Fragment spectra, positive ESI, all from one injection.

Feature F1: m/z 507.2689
57.0701 (56) "C4H9+";
71.0855 (73) "C5H11+";
81.0699 (40) "C6H9+";
95.0856 (55) "C7H11+";
109.1010 (43) "C8H13+";
176.9922 (522) "C3H7NaO5P+";
195.0029 (1000) "C3H9NaO6P+";
215.2484 (143);
215.2738 (102);
269.0407 (57);
304.2409 (42);
313.2739 (846) "C19H37O3+ (loss of C3H8NaO6P)";
415.2224 (52) "C19H37NaO6P+ (loss of C3H8O3)"
ID: Lipid LPG 16:0 (C22H45O9P, [M+Na]+); chains and positions are not fixed. Confidence 0.90. Retention time: 394 s.

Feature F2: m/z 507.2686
57.0700 (40) "C4H9+";
71.0855 (61) "C5H11+";
85.1008 (63) "C6H13+";
95.0857 (65) "C7H11+";
170.8641 (42);
176.9923 (558) "C3H7NaO5P+";
195.0028 (1000) "C3H9NaO6P+";
202.0351 (41);
215.2684 (197);
269.0368 (49);
313.2736 (938) "C19H37O3+ (loss of C3H8NaO6P)";
415.2214 (145) "C19H37NaO6P+ (loss of C3H8O3)";
457.4444 (55);
507.2664 (71) "precursor"
ID: Lipid LPG 16:0 (C22H45O9P, [M+Na]+); chains and positions are not fixed. Confidence 0.90. Retention time: 396 s.

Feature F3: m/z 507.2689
57.0704 (56) "C4H9+";
69.0698 (40) "C5H9+";
71.0858 (59) "C5H11+";
81.0699 (47) "C6H9+";
95.0855 (61) "C7H11+";
176.9919 (606) "C3H7NaO5P+";
195.0032 (1000) "C3H9NaO6P+";
215.2547 (220);
269.0406 (80);
313.2730 (947) "C19H37O3+ (loss of C3H8NaO6P)";
415.2213 (66) "C19H37NaO6P+ (loss of C3H8O3)";
497.0172 (43)
ID: Lipid LPG 16:0 (C22H45O9P, [M+Na]+); chains and positions are not fixed. Confidence 0.90. Retention time: 395 s.

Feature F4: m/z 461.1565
63.9623 (54);
114.8994 (78);
220.0893 (89);
333.0374 (1000) "C17H10NaO6+ (loss of C8H16O)";
389.0971 (805);
461.1550 (238) "precursor"
ID: Composition C25H26NaO7+; not identified further. Confidence 0.92. Retention time: 403 s.

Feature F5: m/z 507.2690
57.0703 (52) "C4H9+";
71.0858 (48) "C5H11+";
83.0859 (44) "C6H11+";
85.1012 (59) "C6H13+";
95.0859 (41) "C7H11+";
176.9921 (501) "C3H7NaO5P+";
195.0029 (1000) "C3H9NaO6P+";
215.2460 (137);
215.2738 (85);
304.2582 (53);
313.2739 (880) "C19H37O3+ (loss of C3H8NaO6P)";
415.2225 (156) "C19H37NaO6P+ (loss of C3H8O3)"
ID: Lipid LPG 16:0 (C22H45O9P, [M+Na]+); chains and positions are not fixed. Confidence 0.90. Retention time: 390 s.

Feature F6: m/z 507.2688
57.0703 (64) "C4H9+";
71.0857 (60) "C5H11+";
81.0701 (40) "C6H9+";
95.0857 (67) "C7H11+";
176.9922 (554) "C3H7NaO5P+";
195.0028 (1000) "C3H9NaO6P+";
215.2583 (242);
269.0397 (54) "C6H15NaO8P+";
313.2731 (897) "C19H37O3+ (loss of C3H8NaO6P)";
415.2224 (132) "C19H37NaO6P+ (loss of C3H8O3)"
ID: Lipid LPG 16:0 (C22H45O9P, [M+Na]+); chains and positions are not fixed. Confidence 0.91. Retention time: 391 s.

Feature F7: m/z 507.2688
57.0701 (66) "C4H9+";
71.0854 (70) "C5H11+";
81.0697 (51) "C6H9+";
85.1009 (48) "C6H13+";
176.9921 (439) "C3H7NaO5P+";
195.0029 (1000) "C3H9NaO6P+";
215.2557 (216);
269.0396 (61) "C6H15NaO8P+";
313.2734 (872) "C19H37O3+ (loss of C3H8NaO6P)";
415.2230 (65);
433.2307 (54)
ID: Lipid LPG 16:0 (C22H45O9P, [M+Na]+); chains and positions are not fixed. Confidence 0.91. Retention time: 389 s.

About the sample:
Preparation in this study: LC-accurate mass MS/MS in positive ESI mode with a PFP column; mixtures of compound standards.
Sample: run type: standard; material: mixture of reference compounds (metabolites and exposome chemicals); method: positive ESI, PFP column
Study: 2022 CASMI Contest - Raw Data
